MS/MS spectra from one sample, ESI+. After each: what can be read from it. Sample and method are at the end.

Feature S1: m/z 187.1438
86.0960 [100] C5H12N+
74.0607 [92] C3H8NO+
56.0501 [68] C3H6N+
142.1235 [55]
86.0598 [49] C4H8NO+
58.0653 [48] C3H8N+
84.0444 [37] C4H6NO+
70.0650 [29] C4H8N+
126.0919 [24] C7H12NO+ (loss of C2H7NO)
81.0694 [21] C6H9+
100.0745 [21] C5H10NO+ (loss of C4H9NO)
82.0644 [17] C5H8N+
124.1107 [16]
126.1253 [16]
Annotation: Composition C9H19N2O2+; not identified further.

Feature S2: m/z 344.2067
344.2052 [100] C17H30NO6+ precursor
239.1255 [77]
95.0856 [63] C7H11+
85.0282 [46] C4H5O2+
121.0754 [35]
267.1230 [31] C14H19O5+ (loss of C3H11NO)
165.0907 [28] C10H13O2+
60.0802 [20] C3H10N+
137.0962 [19] C9H13O+
119.0847 [14] C9H11+
286.1109 [8]
221.1183 [7]
214.1200 [6]
74.0604 [6] C3H8NO+
Annotation: Lipid: CAR 10:2;O2 (C17H29NO6, [M+H]+).

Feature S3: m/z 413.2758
229.1534 [100] C11H21N2O3+
70.0650 [33] C4H8N+
86.0963 [11] C5H12N+
157.1315 [6]
230.1553 [4]
189.0203 [3]
Annotation: C20H37N4O5+; most likely C20H36N4O5 as [M+H]+. No structure assigned. Class: Polypeptides.

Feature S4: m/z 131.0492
103.0541 [100] C8H7+ (loss of CO)
77.0387 [66] C6H5+ (loss of C3H2O)
57.9355 [11]
56.9423 [3]
59.9307 [3]
Annotation: Composition C9H7O+; not identified further.

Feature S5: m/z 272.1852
85.0285 [100] C4H5O2+
164.8724 [34]
111.0791 [23]
45.0574 [9]
272.1841 [8] C14H26NO4+ precursor
70.0728 [8]
180.8671 [8]
197.0238 [6]
213.0869 [6]
130.0690 [5]
198.8580 [5]
213.1113 [5] C11H17O4+ (loss of C3H9N)
170.1114 [4]
229.0823 [4]
Annotation: Composition C14H26NO4+; not identified further.

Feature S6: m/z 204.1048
58.9954 [100] C2H3S+
81.0701 [71] C6H9+
55.0543 [39] C4H7+
86.9899 [37] C3H3OS+
100.1124 [35] C6H14N+
83.0846 [27] C6H11+
115.0580 [20] C6H11S+ (loss of C3H7NO2)
73.0116 [17]
76.0215 [16] C2H6NS+
61.0104 [15] C2H5S+
88.0402 [14]
187.0799 [14]
158.0975 [11]
128.8702 [10]
Annotation: C9H18NO2S+; most likely C9H17NO2S as [M+H]+. No structure assigned. Class: Carboxylic acids and derivatives.
Structure candidates for C9H17NO2S [M+H]+, most likely first: 27% 2-pentyl-1,3-thiazolidine-4-carboxylic acid, CCCCCC1NC(C(=O)O)CS1; 12% 2-pentan-2-yl-1,3-thiazolidine-4-carboxylic acid, CCCC(C)C1NC(C(=O)O)CS1; 4% CC(C)CCC1NC(C(=O)O)CS1 (in silico); 3% CCC(C)CC1NC(C(=O)O)CS1 (in silico); 54% not listed

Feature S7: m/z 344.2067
344.2056 [100] C17H30NO6+ precursor
165.0906 [56] C10H13O2+
119.0852 [43] C9H11+
137.0957 [34] C9H13O+
147.0803 [32] C10H11O+
85.0279 [32] C4H5O2+
60.0812 [31] C3H10N+
267.1213 [18] C14H19O5+ (loss of C3H11NO)
144.1015 [15] C7H14NO2+
89.0600 [9] C4H9O2+
93.0697 [9] C7H9+
123.0789 [8]
70.0646 [7] C4H8N+
184.0662 [7]
Annotation: acylcarnitine; CAR 10:2;O2; C17H29NO6; [M+H]+. The places of the oxygens and of any double bond are not determined.

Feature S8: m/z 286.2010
85.0282 [100] C4H5O2+
286.1996 [21] C15H28NO4+ precursor
227.1278 [17] C12H19O4+ (loss of C3H9N)
60.0814 [13] C3H10N+
125.0953 [9] C8H13O+
97.1001 [9] C7H13+
164.8751 [6]
Annotation: Level 3: CAR 8:1 | C15H27NO4 | [M+H]+.

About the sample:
Organism: Homo sapiens
MS platform: 6545 Q-TOF LC/MS
Study: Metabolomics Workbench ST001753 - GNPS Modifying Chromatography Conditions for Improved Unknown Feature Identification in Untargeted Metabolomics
